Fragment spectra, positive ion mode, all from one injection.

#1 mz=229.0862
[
229.0861 100 (C14H13O3+ (precursor));
175.0393 13 (C10H7O3+);
187.0390 8 (C11H7O3+);
159.0444 3 (C10H7O2+);
173.0575 3;
131.0499 2 (C9H7O+);
147.0455 2 (C9H7O2+);
187.0759 2 (C12H11O2+);
214.0610 2;
176.0412 1;
201.0559 1 (C12H9O3+);
213.0538 1 (C13H9O3+);
211.0740 1 (C14H11O2+);
155.0829 1;
185.0624 1;
183.0822 1 (C13H11O+);
201.0890 1;
189.0547 1 (C11H9O3+);
215.0614 1;
186.0692 1;
170.0766 1;
188.0424 1;
200.0471 1
]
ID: Ion formula C14H13O3+; adduct and structure open. Likely class: Coumarins and derivatives. Retention 5.5 min.

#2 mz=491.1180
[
177.0549 100 (C10H9O3+);
145.0296 21 (C9H5O2+);
178.0572 14;
149.0612 5 (C9H9O2+);
134.0381 3;
205.0878 2;
145.0016 2;
407.1361 2;
146.0292 2;
117.0327 2;
118.0364 1;
84.9231 1;
455.0998 1;
110.0044 1;
126.0393 1;
344.0172 1;
105.0257 1;
176.9132 1
]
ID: Ion formula C23H23O12+; adduct and structure open. Likely class: Cinnamic acids and derivatives. Retention 3.4 min.

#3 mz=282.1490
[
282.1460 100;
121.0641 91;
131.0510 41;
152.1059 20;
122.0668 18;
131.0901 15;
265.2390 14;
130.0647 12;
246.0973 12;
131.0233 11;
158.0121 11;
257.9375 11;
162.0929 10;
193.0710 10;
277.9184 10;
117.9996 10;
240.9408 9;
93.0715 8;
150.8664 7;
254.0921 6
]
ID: Unknown. Retention 4.5 min.

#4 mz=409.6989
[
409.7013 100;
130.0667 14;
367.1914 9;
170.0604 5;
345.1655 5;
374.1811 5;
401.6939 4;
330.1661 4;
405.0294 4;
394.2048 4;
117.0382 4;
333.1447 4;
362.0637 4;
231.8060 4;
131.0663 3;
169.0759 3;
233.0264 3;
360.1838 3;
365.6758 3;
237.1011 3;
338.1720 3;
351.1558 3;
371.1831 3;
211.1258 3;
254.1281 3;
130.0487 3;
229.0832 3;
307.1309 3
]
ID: Unknown. Retention 4.8 min.

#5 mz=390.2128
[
373.1853 100 (C18H29O8+);
187.0971 37 (C9H15O4+);
374.1898 14;
169.0895 8;
375.1921 6;
390.2107 6 (C18H32NO8+ (precursor));
129.0543 5 (C6H9O3+);
227.1251 4;
245.1431 4;
359.0749 3;
349.1533 3;
111.0448 3;
101.0604 2;
361.0588 2;
112.0442 2;
85.0290 2;
268.0467 2;
170.0801 2;
373.1216 2;
364.8882 2;
371.1168 2;
201.0946 2;
334.1395 2;
376.0780 2;
147.0644 2;
353.0756 2;
360.0451 2;
183.0327 1
]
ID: Likely formula C18H28O8 ([M+NH4]+, ion C18H32NO8+). Retention 5.2 min.
Structure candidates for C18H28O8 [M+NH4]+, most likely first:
- O=C1CCCCC(=O)OCCCOC(=O)CCCCC(=O)OCCCO1 (in silico) (0.09)
- CC1COC(=O)CCCCC(=O)OC(C)COC(=O)CCCCC(=O)O1 (in silico) (0.05)
- CC1COC(=O)CCCCC(=O)OCC(C)OC(=O)CCCCC(=O)O1 (in silico) (0.03)
- not listed (0.83)

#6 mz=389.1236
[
389.1232 100 (C20H21O8+ (precursor));
331.0805 15 (C17H15O7+);
356.0859 10;
374.0983 6;
359.0737 5 (C18H15O8+);
313.0688 4 (C17H13O6+);
332.0881 3;
301.0379 2;
165.0535 2 (C9H9O3+);
288.0613 2;
375.0983 2;
328.1007 2;
355.0858 2;
357.0882 2;
327.0895 2 (C18H15O6+);
373.0836 1;
297.0694 1;
312.0574 1;
325.0698 1 (C18H13O6+);
341.0801 1;
299.0929 1 (C17H15O5+);
345.0844 1;
299.0554 1 (C16H11O6+);
135.0430 1 (C8H7O2+);
227.0682 1;
121.0681 1;
269.0940 1;
310.0801 1
]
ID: Artemetin, COc1ccc(-c2oc3cc(OC)c(OC)c(O)c3c(=O)c2OC)cc1OC or a close isomer (C20H20O8, [M+H]+). Likely class: Flavonoids. Retention 5.4 min.
Structure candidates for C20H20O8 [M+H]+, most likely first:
- Artemetin, COc1ccc(-c2oc3cc(OC)c(OC)c(O)c3c(=O)c2OC)cc1OC (0.21)
- not listed (0.79)

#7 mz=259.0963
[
259.0964 100 (C15H15O4+ (precursor));
229.0482 17 (C13H9O4+);
217.0501 8 (C12H9O4+);
189.0541 7 (C11H9O3+);
205.0500 6 (C11H9O4+);
203.0726 5;
227.0722 3 (C14H11O3+);
201.0440 3;
243.0644 3 (C14H11O4+);
217.0852 3 (C13H13O3+);
243.1006 3;
199.0734 3;
187.0407 2 (C11H7O3+);
185.0962 2 (C13H13O+);
137.0602 2 (C8H9O2+);
230.0575 2;
137.0241 2 (C7H5O3+);
184.0505 2;
185.0613 2 (C12H9O2+);
214.0894 2;
205.9922 2;
184.1024 2;
215.0611 2;
144.0788 2;
189.0323 2;
189.0913 2 (C12H13O2+);
198.0718 2;
202.8720 2
]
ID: Ion formula C15H15O4+; adduct and structure open. Retention 6.0 min.

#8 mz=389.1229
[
389.1232 100 (C20H21O8+ (precursor));
359.0772 26 (C18H15O8+);
341.0663 6 (C18H13O7+);
374.0998 6;
360.0799 5;
197.0095 3 (C8H5O6+);
169.0121 2 (C7H5O5+);
331.0842 2 (C17H15O7+);
316.0578 2;
165.0551 2 (C9H9O3+);
163.0735 2;
343.0443 2;
356.0867 2;
344.0500 2;
328.0938 1;
357.0958 1 (C19H17O7+);
215.0189 1 (C8H7O7+);
342.0665 1;
329.0991 1;
375.1048 1;
285.0752 1;
244.0681 1;
327.0503 1;
313.0671 1;
315.0430 1;
373.0805 1;
361.0784 1;
227.0570 1 (C10H11O6+)
]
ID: Formula C20H20O8, ion [M+H]+. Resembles 5-Demethylnobiletin (COc1c(OC)c(O)c2c(=O)cc(-c3ccc(OC)c(OC)c3)oc2c1OC) but not peak for peak; possibly an isomer. Compound class: Flavonoids. Retention 6.0 min.

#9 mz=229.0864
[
229.0864 100 (C14H13O3+ (precursor));
175.0400 15 (C10H7O3+);
187.0387 6 (C11H7O3+);
159.0441 4 (C10H7O2+);
201.0571 2;
173.0604 2 (C11H9O2+);
188.0424 2;
176.0433 2;
214.0614 2;
147.0435 1 (C9H7O2+);
131.0480 1 (C9H7O+);
187.0750 1 (C12H11O2+);
201.0918 1 (C13H13O2+);
211.0746 1 (C14H11O2+);
183.0811 1 (C13H11O+);
185.0635 1;
189.0576 1;
186.0654 1;
155.0886 1
]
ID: Likely formula C14H12O3 ([M+H]+, ion C14H13O3+). Retention 5.5 min.
Structure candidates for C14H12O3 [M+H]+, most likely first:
- Seselin, CC1(C)C=Cc2c(ccc3ccc(=O)oc23)O1 (0.19)
- Xanthyletin, CC1(C)C=Cc2cc3ccc(=O)oc3cc2O1 (0.11)
- not listed (0.70)

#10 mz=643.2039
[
355.1175 100 (C20H19O6+);
337.1057 78 (C20H17O5+);
356.1210 31;
325.1082 29 (C19H17O5+);
137.0590 28 (C8H9O2+);
201.0538 28 (C12H9O3+);
305.0804 26 (C19H13O4+);
517.1703 25 (C26H29O11+);
357.1282 18;
290.0551 16;
338.1147 14;
177.0552 13 (C10H9O3+);
277.0861 11 (C18H13O3+);
306.0876 10;
326.1072 8;
213.0574 8;
499.1679 7;
262.0624 7;
234.0622 6;
293.0816 6 (C18H13O4+);
641.2554 6;
307.0971 6 (C19H15O4+);
518.1822 6;
295.0923 5;
469.1557 5;
202.0578 5;
294.0957 5;
319.0996 4 (C20H15O4+)
]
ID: Ion formula C32H35O14+; adduct and structure open. Likely class: 2-arylbenzofuran flavonoids. Retention 3.3 min.

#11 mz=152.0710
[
152.0709 100 (C8H10NO2+ (precursor));
135.0683 30;
134.0591 16 (C8H8NO+);
136.0737 12;
93.0754 11;
124.0813 7;
106.0609 7;
108.0546 7
]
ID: Likely formula C8H9NO2 ([M+H]+, ion C8H10NO2+). Retention 5.6 min.
Structure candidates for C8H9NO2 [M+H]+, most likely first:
- CCC1=CC(=NO)C=CC1=O (0.20)
- CC1=C(C)C(=NO)C=CC1=O (0.05)
- 2-Amino-3-methylbenzoic acid, Cc1cccc(C(=O)O)c1N (0.04)
- not listed (0.71)

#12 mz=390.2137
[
373.1848 100 (C18H29O8+);
187.0962 23 (C9H15O4+);
374.1909 16;
245.1363 9;
111.0441 8 (C6H7O2+);
129.0515 5;
349.1396 4;
169.0873 4 (C9H13O3+);
246.1490 4;
333.0665 4;
359.0762 3;
188.0996 3;
328.9250 3;
364.9326 3;
170.0819 3;
286.7867 2;
141.0971 2;
323.0201 2;
294.9348 2;
368.3779 2;
225.0919 2;
227.1288 2;
101.0617 2;
387.0139 2;
377.0421 2;
147.0463 2;
349.8399 2;
375.1958 2
]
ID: Likely formula C18H28O8 ([M+NH4]+, ion C18H32NO8+). Retention 5.2 min.
Structure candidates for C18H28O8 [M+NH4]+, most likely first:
- O=C1CCCCC(=O)OCCCOC(=O)CCCCC(=O)OCCCO1 (in silico) (0.09)
- CC1COC(=O)CCCCC(=O)OC(C)COC(=O)CCCCC(=O)O1 (in silico) (0.05)
- CC1COC(=O)CCCCC(=O)OCC(C)OC(=O)CCCCC(=O)O1 (in silico) (0.03)
- not listed (0.83)

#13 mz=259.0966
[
259.0961 100 (C15H15O4+ (precursor));
229.0490 29 (C13H9O4+);
244.0755 9;
189.0558 8 (C11H9O3+);
217.0847 8 (C13H13O3+);
205.0486 6 (C11H9O4+);
217.0538 6;
201.0547 6 (C12H9O3+);
243.0708 5;
227.0717 5 (C14H11O3+);
231.1127 4;
230.0582 4;
199.0751 3 (C13H11O2+);
84.9582 3;
232.0510 3;
161.0625 3;
189.0121 3;
206.0485 3;
213.0537 3 (C13H9O3+);
131.0064 3;
188.0415 3;
250.0412 3;
174.0362 3;
146.0332 2;
128.0635 2;
203.0601 2;
207.0186 2;
203.0255 2
]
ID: Ion formula C15H15O4+; adduct and structure open. Retention 6.0 min.
Structure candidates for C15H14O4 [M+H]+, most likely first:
- Alloxanthoxyletin, COc1cc2oc(=O)ccc2c2c1C=CC(C)(C)O2 (0.05)
- Xanthoxyletin, COc1c2c(cc3oc(=O)ccc13)OC(C)(C)C=C2 (0.04)
- 5-Methoxyseselin, COc1cc2c(c3oc(=O)ccc13)C=CC(C)(C)O2 (0.04)
- not listed (0.87)

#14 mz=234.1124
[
166.0491 100 (C8H8NO3+);
121.0284 12 (C7H5O2+);
167.0571 11;
121.0912 3;
208.0431 3;
211.0032 3;
148.0378 2;
122.0311 2;
223.0741 2;
149.0370 2;
117.0549 2;
193.9716 2
]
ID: Likely formula C13H15NO3 ([M+H]+, ion C13H16NO3+). Retention 5.5 min.
Structure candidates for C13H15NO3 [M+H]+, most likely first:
- 2-hydroxyimino-1-[4-(3-methylbut-2-enoxy)phenyl]ethanone, CC(C)=CCOc1ccc(C(=O)C=NO)cc1 (0.12)
- not listed (0.88)

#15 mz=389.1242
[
389.1217 100 (C20H21O8+ (precursor));
359.0760 48 (C18H15O8+);
374.0987 21;
341.0693 13;
360.0839 10;
331.0769 7;
169.0168 5;
343.0518 5;
316.0483 5;
344.0501 4;
349.1492 4;
137.0659 3;
215.9228 3;
333.1199 3;
294.0987 3;
354.1300 3;
95.0861 3 (C7H11+);
267.0618 3;
297.2412 3;
339.1513 3;
158.9902 3;
209.0485 3;
269.0421 3;
271.1025 3;
319.0095 3;
245.0439 2 (C13H9O5+);
246.0973 2;
375.1046 2
]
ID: Likely formula C20H20O8 ([M+H]+, ion C20H21O8+). Likely class: Flavonoids. Retention 4.4 min.

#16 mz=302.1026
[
302.1020 100 (C16H16NO5+ (precursor));
272.0570 50 (C14H10NO5+);
269.0662 41;
287.0756 18;
273.0600 10;
244.0641 9;
268.0666 8;
196.0723 8;
241.0772 7;
259.0993 7;
165.0123 5;
222.9440 5;
238.0556 4;
286.0718 4 (C15H12NO5+);
181.0646 4 (C13H9O+);
300.2901 4;
258.0696 4;
201.0784 3;
256.9506 3;
227.0311 3;
229.0370 3;
245.0355 3;
265.2103 3;
230.0427 3;
243.0526 3;
245.1176 3;
137.0627 3;
220.8550 3
]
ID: Likely formula C16H15NO5 ([M+H]+, ion C16H16NO5+). Likely class: Quinolines and derivatives. Retention 5.0 min.
Structure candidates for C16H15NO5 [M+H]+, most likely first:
- Citrusinine I, COc1cc(O)c2c(=O)c3cccc(O)c3n(C)c2c1OC (0.22)
- 1,5-dihydroxy-2,3-dimethoxy-10-methyl-9-acridone, COc1cc2c(c(O)c1OC)c(=O)c1cccc(O)c1n2C (0.07)
- Citpressine I, COc1cc(O)c2c(=O)c3ccc(O)c(OC)c3n(C)c2c1 (0.05)
- not listed (0.66)

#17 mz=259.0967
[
259.0968 100 (C15H15O4+ (precursor));
229.0502 27 (C13H9O4+);
227.0708 8 (C14H11O3+);
201.0544 7 (C12H9O3+);
244.0749 6;
217.0496 5 (C12H9O4+);
205.0488 4 (C11H9O4+);
199.0721 2;
229.0844 2 (C14H13O3+);
230.0531 2;
215.0724 2 (C13H11O3+);
161.0568 2;
226.0534 2;
228.0805 1;
173.0593 1 (C11H9O2+);
189.0589 1;
219.0907 1;
241.1792 1;
202.0277 1;
219.1842 1;
231.0643 1 (C13H11O4+);
175.0784 1;
205.0274 1;
216.0426 1;
243.0735 1;
185.0916 1;
240.2690 1;
117.0732 1
]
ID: Ion formula C15H15O4+; adduct and structure open. Retention 5.8 min.

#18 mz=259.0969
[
259.0965 100 (C15H15O4+ (precursor));
229.0508 29 (C13H9O4+);
217.0495 15 (C12H9O4+);
189.0536 10 (C11H9O3+);
201.0565 8 (C12H9O3+);
244.0700 7;
230.0618 5;
205.0490 4 (C11H9O4+);
204.0363 4;
227.0755 4;
243.0609 4;
105.0363 4;
213.0512 3;
183.0795 3 (C13H11O+);
217.0832 3;
171.0813 3 (C12H11O+);
206.0570 3;
175.0399 3 (C10H7O3+);
203.0349 2 (C11H7O4+);
218.0533 2;
98.1076 2;
130.1538 2;
175.0181 2;
135.1159 2;
148.0891 2;
199.0636 2;
216.0439 2;
155.0593 2
]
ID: Ion formula C15H15O4+; adduct and structure open. Retention 3.8 min.
Structure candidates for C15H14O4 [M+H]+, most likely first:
- 5-Methoxyseselin, COc1cc2c(c3oc(=O)ccc13)C=CC(C)(C)O2 (0.20)
- Alloxanthoxyletin, COc1cc2oc(=O)ccc2c2c1C=CC(C)(C)O2 (0.06)
- 5-methoxy-2,2-dimethylpyrano[3,2-h]chromen-9-one, COc1cc2ccc(=O)oc2c2c1C=CC(C)(C)O2 (0.05)
- Xanthoxyletin, COc1c2c(cc3oc(=O)ccc13)OC(C)(C)C=C2 (0.05)
- not listed (0.64)

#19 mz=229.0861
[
229.0862 100 (C14H13O3+ (precursor));
175.0377 12 (C10H7O3+);
213.0559 9 (C13H9O3+);
187.0377 6 (C11H7O3+);
147.0446 5 (C9H7O2+);
214.0617 3;
158.0722 3;
188.0347 2;
211.0738 2 (C14H11O2+);
187.0720 2;
157.0658 1 (C11H9O+);
169.0720 1;
186.9406 1;
167.1786 1;
197.0612 1 (C13H9O2+);
218.0748 1;
156.0523 1;
206.9910 1;
132.0406 1;
131.0502 1 (C9H7O+);
155.0866 1 (C12H11+);
189.0543 1 (C11H9O3+);
130.0726 1;
152.0638 1;
172.0571 1;
201.0885 1;
144.0592 1;
201.0536 1 (C12H9O3+)
]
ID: Ion formula C14H13O3+; adduct and structure open. Retention 5.0 min.

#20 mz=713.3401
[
713.3391 100 (C37H45N8O7+ (precursor));
685.3458 36 (C36H45N8O6+);
686.3490 15;
256.1446 11 (C15H18N3O+);
159.0914 10 (C10H11N2+);
284.1402 8 (C16H18N3O2+);
642.2997 8 (C34H40N7O6+);
381.1931 7;
355.1177 5;
212.1397 5 (C10H18N3O2+);
195.1111 5;
353.1995 5;
528.2570 4;
305.0830 3;
234.1291 3;
687.3482 3;
177.1414 3;
125.0714 3 (C6H9N2O+);
337.1118 3;
616.2905 3 (C32H38N7O6+);
306.1626 2 (C19H20N3O+);
614.3140 2 (C33H40N7O5+);
474.2116 2;
585.2800 2;
588.2980 2;
500.2657 2;
126.0552 2 (C6H8NO2+);
517.1724 2 (C27H25N4O7+)
]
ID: Likely formula C37H44N8O7 ([M+H]+, ion C37H45N8O7+). Likely class: Carboxylic acids and derivatives. Retention 3.9 min.
Structure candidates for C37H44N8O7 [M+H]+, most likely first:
- CC1NC(=O)CNC(=O)CNC(=O)C(Cc2ccccc2)NC(=O)C(Cc2c[nH]c3ccccc23)NC(=O)C2CCCN2C(=O)C2CCCN2C1=O (in silico) (0.21)
- not listed (0.79)

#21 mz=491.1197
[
177.0555 100 (C10H9O3+);
145.0285 19 (C9H5O2+);
178.0594 11;
117.0342 5 (C8H5O+);
146.0300 4;
149.0634 2;
179.0612 2;
134.0385 2;
105.0356 1;
338.1165 1;
191.0707 1;
375.1086 1
]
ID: Ion formula C23H23O12+; adduct and structure open. Likely class: Cinnamic acids and derivatives. Retention 3.3 min.

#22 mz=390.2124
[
373.1845 100 (C18H29O8+);
187.0962 37 (C9H15O4+);
374.1906 25;
129.0539 7 (C6H9O3+);
245.1374 6 (C12H21O5+);
123.0833 5;
101.0579 4;
149.0245 4 (C8H5O3+);
347.9208 4;
375.1923 4;
338.7196 3;
343.0517 3;
333.0609 3;
111.0443 3;
294.3274 3;
227.1257 3;
372.3620 3;
287.0541 2;
315.0545 2;
362.0526 2;
375.1537 2;
337.0903 2;
373.1182 2;
318.0390 2;
112.0474 2;
170.0940 2;
178.0531 2;
186.9805 2
]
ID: Likely formula C18H28O8 ([M+NH4]+, ion C18H32NO8+). Retention 5.3 min.
Structure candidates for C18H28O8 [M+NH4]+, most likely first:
- O=C1CCCCC(=O)OCCCOC(=O)CCCCC(=O)OCCCO1 (in silico) (0.09)
- CC1COC(=O)CCCCC(=O)OC(C)COC(=O)CCCCC(=O)O1 (in silico) (0.05)
- CC1COC(=O)CCCCC(=O)OCC(C)OC(=O)CCCCC(=O)O1 (in silico) (0.03)
- not listed (0.83)

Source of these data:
Organism or sample type: Citrus sinensis
Instrument: maXis 4G
Study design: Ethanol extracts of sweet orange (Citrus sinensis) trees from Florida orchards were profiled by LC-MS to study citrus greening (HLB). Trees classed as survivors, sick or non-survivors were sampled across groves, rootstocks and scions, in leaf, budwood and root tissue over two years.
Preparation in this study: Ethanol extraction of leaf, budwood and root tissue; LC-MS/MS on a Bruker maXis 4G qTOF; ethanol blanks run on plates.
Sample metadata: setting: orchard grove; genotype: rootstock Swingle; strain: Valencia scion; disease rating: 4; health: Sick; extract: ethanol; material: Budwood
Study: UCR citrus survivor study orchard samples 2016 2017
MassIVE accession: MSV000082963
